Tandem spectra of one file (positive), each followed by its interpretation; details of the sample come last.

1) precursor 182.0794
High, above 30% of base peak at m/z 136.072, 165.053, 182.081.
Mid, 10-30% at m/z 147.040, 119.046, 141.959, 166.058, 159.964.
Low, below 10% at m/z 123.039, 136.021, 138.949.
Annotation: [M+H]+, C9H11NO3, NC(Cc1ccc(O)cc1)C(=O)O, Tyrosine [level 2]. Class: Organic acids and derivatives > Carboxylic acids and derivatives. RT = 0.4 min.
Peak formulas, by exact mass: 165.053: C9H9O3+ | 182.081: C9H12NO3+ (precursor)

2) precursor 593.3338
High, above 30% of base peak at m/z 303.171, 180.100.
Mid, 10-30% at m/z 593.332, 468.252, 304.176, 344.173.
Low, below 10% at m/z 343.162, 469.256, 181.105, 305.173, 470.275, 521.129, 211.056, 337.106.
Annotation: Likely formula C33H44N4O6 ([M+H]+, ion C33H45N4O6+). Class: Tetrapyrroles and derivatives. RT = 3.7 min.
Peak formulas, by exact mass: 180.100: C10H14NO2+ | 344.173: C22H22N3O+ | 593.332: C33H45N4O6+ (precursor)
Chance of each structure for C33H44N4O6 [M+H]+: Urobilinogen, CCC1=C(C)C(Cc2[nH]c(Cc3[nH]c(CC4NC(=O)C(C)=C4CC)c(C)c3CCC(=O)O)c(CCC(=O)O)c2C)NC1=O (0.47) | CCC1=C(C)C(Cc2[nH]c(Cc3[nH]c(CC4NC(=O)C(CC)=C4C)c(C)c3CCC(=O)O)c(CCC(=O)O)c2C)NC1=O (0.14) | other (0.39)

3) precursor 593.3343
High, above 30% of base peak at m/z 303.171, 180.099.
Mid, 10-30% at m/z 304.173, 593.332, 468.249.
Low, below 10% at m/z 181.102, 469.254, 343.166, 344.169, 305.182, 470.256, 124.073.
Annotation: Likely formula C33H44N4O6 ([M+H]+, ion C33H45N4O6+). Class: Tetrapyrroles and derivatives. RT = 3.8 min.
Chance of each structure for C33H44N4O6 [M+H]+: Urobilinogen, CCC1=C(C)C(Cc2[nH]c(Cc3[nH]c(CC4NC(=O)C(C)=C4CC)c(C)c3CCC(=O)O)c(CCC(=O)O)c2C)NC1=O (0.47) | CCC1=C(C)C(Cc2[nH]c(Cc3[nH]c(CC4NC(=O)C(CC)=C4C)c(C)c3CCC(=O)O)c(CCC(=O)O)c2C)NC1=O (0.14) | other (0.39)

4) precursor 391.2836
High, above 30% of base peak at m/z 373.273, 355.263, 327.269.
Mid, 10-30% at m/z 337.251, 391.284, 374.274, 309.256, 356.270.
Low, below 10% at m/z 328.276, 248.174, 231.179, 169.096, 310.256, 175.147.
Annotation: Likely formula C24H38O4 ([M+H]+, ion C24H39O4+). RT = 3.8 min.
Peak formulas, by exact mass: 175.147: C13H19+ | 309.256: C23H33+ | 327.269: C23H35O+ | 337.251: C24H33O+ | 355.263: C24H35O2+ | 373.273: C24H37O3+

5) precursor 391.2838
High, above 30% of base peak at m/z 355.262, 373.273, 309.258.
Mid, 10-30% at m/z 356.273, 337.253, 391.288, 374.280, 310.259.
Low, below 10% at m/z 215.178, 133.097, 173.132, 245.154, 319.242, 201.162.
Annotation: 12-Ketolithocholic acid, C24H38O4, [M+H]+, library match (level 2). SMILES CC(CCC(=O)O)C1CCC2C3CCC4CC(O)CCC4(C)C3CC(=O)C12C. Belongs to Lipids and lipid-like molecules > Steroids and steroid derivatives. RT = 3.9 min.
Peak formulas, by exact mass: 201.162: C15H21+ | 215.178: C16H23+ | 245.154: C16H21O2+ | 309.258: C23H33+ | 319.242: C24H31+ | 337.253: C24H33O+ | 355.262: C24H35O2+ | 373.273: C24H37O3+

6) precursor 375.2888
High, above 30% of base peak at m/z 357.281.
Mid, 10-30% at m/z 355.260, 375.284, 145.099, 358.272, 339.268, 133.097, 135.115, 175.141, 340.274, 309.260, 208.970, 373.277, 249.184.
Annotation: Composition C24H39O3+; not identified further. Class: Steroids and steroid derivatives. RT = 3.9 min.
Peak formulas, by exact mass: 135.115: C10H15+ | 145.099: C11H13+ | 249.184: C16H25O2+ | 339.268: C24H35O+ | 357.281: C24H37O2+

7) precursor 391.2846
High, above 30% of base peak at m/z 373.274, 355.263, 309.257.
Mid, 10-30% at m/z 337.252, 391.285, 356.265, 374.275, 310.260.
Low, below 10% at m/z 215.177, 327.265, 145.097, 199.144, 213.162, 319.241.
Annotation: C24H38O4, seen as [M+H]+. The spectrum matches 12-Ketolithocholic acid, C(CC(=O)O)C(C)C1CCC2C3CCC4CC(O)CCC4(C)C3CC(=O)C12C (MSI level 2). Compound class: Steroids and steroid derivatives. RT = 3.9 min.
Peak formulas, by exact mass: 213.162: C16H21+ | 215.177: C16H23+ | 309.257: C23H33+ | 319.241: C24H31+ | 327.265: C23H35O+ | 337.252: C24H33O+ | 355.263: C24H35O2+ | 373.274: C24H37O3+ | 391.285: C24H39O4+ (precursor)

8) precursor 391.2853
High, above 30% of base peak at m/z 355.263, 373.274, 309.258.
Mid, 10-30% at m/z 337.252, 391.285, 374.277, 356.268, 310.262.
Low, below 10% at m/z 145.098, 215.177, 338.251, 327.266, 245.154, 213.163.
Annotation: Level 2: 12-Ketolithocholic acid | C24H38O4 | [M+H]+ | CC(CCC(=O)O)C1CCC2C3CCC4CC(O)CCC4(C)C3CC(=O)C12C. (Steroids and steroid derivatives). RT = 4.0 min.
Peak formulas, by exact mass: 213.163: C16H21+ | 215.177: C16H23+ | 245.154: C16H21O2+ | 309.258: C23H33+ | 327.266: C23H35O+ | 337.252: C24H33O+ | 355.263: C24H35O2+ | 373.274: C24H37O3+ | 391.285: C24H39O4+ (precursor)

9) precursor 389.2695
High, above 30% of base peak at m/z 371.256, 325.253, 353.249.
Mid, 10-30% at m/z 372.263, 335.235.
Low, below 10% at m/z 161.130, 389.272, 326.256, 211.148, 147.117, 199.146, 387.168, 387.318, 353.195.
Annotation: Composition C24H37O4+; not identified further. Class: Steroids and steroid derivatives. RT = 4.0 min.
Peak formulas, by exact mass: 147.117: C11H15+ | 199.146: C15H19+ | 211.148: C16H19+ | 325.253: C23H33O+ | 335.235: C24H31O+ | 353.249: C24H33O2+ | 371.256: C24H35O3+ | 389.272: C24H37O4+ (precursor)

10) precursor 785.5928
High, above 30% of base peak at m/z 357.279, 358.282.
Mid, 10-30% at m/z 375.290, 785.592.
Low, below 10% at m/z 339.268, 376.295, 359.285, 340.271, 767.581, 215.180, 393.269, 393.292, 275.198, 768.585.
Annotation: Composition C48H81O8+; not identified further. Class: Steroids and steroid derivatives. RT = 4.1 min.
Peak formulas, by exact mass: 339.268: C24H35O+ | 357.279: C24H37O2+ | 375.290: C24H39O3+ | 785.592: C48H81O8+ (precursor)
Chance of each structure for C24H40O4 [2M+H]+: ChenoDeoxyCholic acid, CC(CCC(=O)O)C1CCC2C3C(O)CC4CC(O)CCC4(C)C3CCC12C (0.30) | Hyodeoxycholic acid, CC(CCC(=O)O)C1CCC2C3CC(O)C4CC(O)CCC4(C)C3CCC12C (0.06) | other (0.64)

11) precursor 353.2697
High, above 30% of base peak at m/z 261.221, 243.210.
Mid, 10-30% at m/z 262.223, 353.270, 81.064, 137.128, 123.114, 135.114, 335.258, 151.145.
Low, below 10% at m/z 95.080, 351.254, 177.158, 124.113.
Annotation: Composition C21H37O4+; not identified further. Class: Fatty Acyls. RT = 4.2 min.
Peak formulas, by exact mass: 243.210: C18H27+ | 261.221: C18H29O+ | 335.258: C21H35O3+ | 353.270: C21H37O4+ (precursor)

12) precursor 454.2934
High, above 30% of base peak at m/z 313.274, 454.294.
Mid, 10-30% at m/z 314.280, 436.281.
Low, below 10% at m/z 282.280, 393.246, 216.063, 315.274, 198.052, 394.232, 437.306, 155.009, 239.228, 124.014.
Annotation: Level 3: LPE 16:0 | C21H44NO7P | [M+H]+. RT = 4.4 min.
Peak formulas, by exact mass: 282.280: C18H36NO+ | 313.274: C19H37O3+ | 436.281: C21H43NO6P+ | 454.294: C21H45NO7P+ (precursor)

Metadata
Source: Homo sapiens
Instrument: maXis
Run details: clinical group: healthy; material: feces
Title: DrugMetabolism
